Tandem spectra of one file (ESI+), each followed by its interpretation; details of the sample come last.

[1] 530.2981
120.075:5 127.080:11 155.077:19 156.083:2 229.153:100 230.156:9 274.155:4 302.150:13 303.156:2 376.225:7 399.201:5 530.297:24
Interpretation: Likely formula C27H39N5O6 ([M+H]+, ion C27H40N5O6+). Class: Polypeptides. RT = 163 s.
Possible structures for C27H39N5O6 [M+H]+ (probability): CCC(C)C(NC(=O)C1CCCN1C(=O)C(Cc1ccccc1)NC(=O)C1CCCN1C(=O)CN)C(=O)O, p=0.45; CC(C)CC(NC(=O)C1CCCN1C(=O)C(Cc1ccccc1)NC(=O)C1CCCN1C(=O)CN)C(=O)O, p=0.14; not listed, p=0.41
Assigned peaks: 530.297: C27H40N5O6+ precursor; 399.201: C21H27N4O4+; 376.225: C25H30NO2+; 302.150: C16H20N3O3+; 229.153: C11H21N2O3+

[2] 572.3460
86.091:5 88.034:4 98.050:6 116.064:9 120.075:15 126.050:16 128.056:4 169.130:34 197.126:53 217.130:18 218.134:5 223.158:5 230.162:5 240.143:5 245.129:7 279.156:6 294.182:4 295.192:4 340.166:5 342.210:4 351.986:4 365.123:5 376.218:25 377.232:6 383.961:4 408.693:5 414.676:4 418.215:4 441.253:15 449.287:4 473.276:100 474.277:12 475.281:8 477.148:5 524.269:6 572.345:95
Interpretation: Likely formula C30H45N5O6 ([M+H]+, ion C30H46N5O6+). Class: Polypeptides. RT = 165 s.
Possible structures for C30H45N5O6 [M+H]+ (probability): CC(C)CC(NC(=O)C(Cc1ccccc1)NC(=O)C1CCCN1C(=O)C1CCCN1C(=O)C(N)C(C)C)C(=O)O, p=0.45; CCC(C)C(NC(=O)C(Cc1ccccc1)NC(=O)C1CCCN1C(=O)C1CCCN1C(=O)C(N)C(C)C)C(=O)O (in silico), p=0.04; not listed, p=0.51
Assigned peaks: 572.345: C30H46N5O6+ precursor; 473.276: C25H37N4O5+ loss of C5H9NO; 441.253: C29H33N2O2+; 376.218: C15H30N5O6+; 279.156: C11H23N2O6+; 245.129: C14H17N2O2+; 240.143: C9H22NO6+; 217.130: C8H17N4O3+; 197.126: C8H15N5O+•; 120.075: C3H10N3O2+

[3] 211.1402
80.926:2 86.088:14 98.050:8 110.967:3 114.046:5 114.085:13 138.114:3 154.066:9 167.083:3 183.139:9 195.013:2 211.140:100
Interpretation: No confident match or formula. RT = 249 s

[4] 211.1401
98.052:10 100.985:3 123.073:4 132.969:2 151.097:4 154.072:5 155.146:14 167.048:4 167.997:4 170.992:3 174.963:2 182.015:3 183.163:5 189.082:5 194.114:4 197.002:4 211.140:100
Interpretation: Unknown. RT = 266 s

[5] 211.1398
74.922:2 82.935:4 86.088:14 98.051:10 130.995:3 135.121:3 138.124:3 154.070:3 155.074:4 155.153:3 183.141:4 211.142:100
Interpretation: Unknown. RT = 341 s

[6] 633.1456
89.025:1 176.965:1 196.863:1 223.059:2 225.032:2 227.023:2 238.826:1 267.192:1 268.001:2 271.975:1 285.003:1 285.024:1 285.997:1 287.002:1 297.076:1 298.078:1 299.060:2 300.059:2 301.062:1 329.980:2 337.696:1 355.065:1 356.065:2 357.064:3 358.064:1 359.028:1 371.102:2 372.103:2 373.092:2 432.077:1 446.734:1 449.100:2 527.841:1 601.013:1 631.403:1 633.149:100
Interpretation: Unknown. RT = 443 s

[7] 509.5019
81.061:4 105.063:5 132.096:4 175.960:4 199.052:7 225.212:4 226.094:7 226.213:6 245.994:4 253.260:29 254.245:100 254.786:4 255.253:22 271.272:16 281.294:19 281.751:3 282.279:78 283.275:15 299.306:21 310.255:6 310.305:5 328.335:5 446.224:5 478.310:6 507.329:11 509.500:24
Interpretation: Likely formula C32H64N2O2 ([M+H]+, ion C32H65N2O2+). Class: Fatty Acyls. RT = 560 s.
Possible structures for C32H64N2O2 [M+H]+ (probability): N-[2-(tetradecanoylamino)ethyl]hexadecanamide, CCCCCCCCCCCCCCCC(=O)NCCNC(=O)CCCCCCCCCCCCC, p=0.50; not listed, p=0.50
Assigned peaks: 509.500: C32H65N2O2+ precursor; 299.306: C18H39N2O+; 283.275: C17H35N2O+; 282.279: C18H36NO+; 281.294: C18H37N2+; 271.272: C16H35N2O+; 254.245: C16H32NO+

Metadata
Species named by the depositors: Homo sapiens
Acquired on: maXis
Sample metadata: strain: Streptococcus intermedius F0413; medium: tryptic soy broth; material: culture supernatant; method: C18 reverse phase, positive ESI, maXis Impact HD; setting: aerobic; extract: SPE, 100% methanol elution
Title: HMP cultures full set
MassIVE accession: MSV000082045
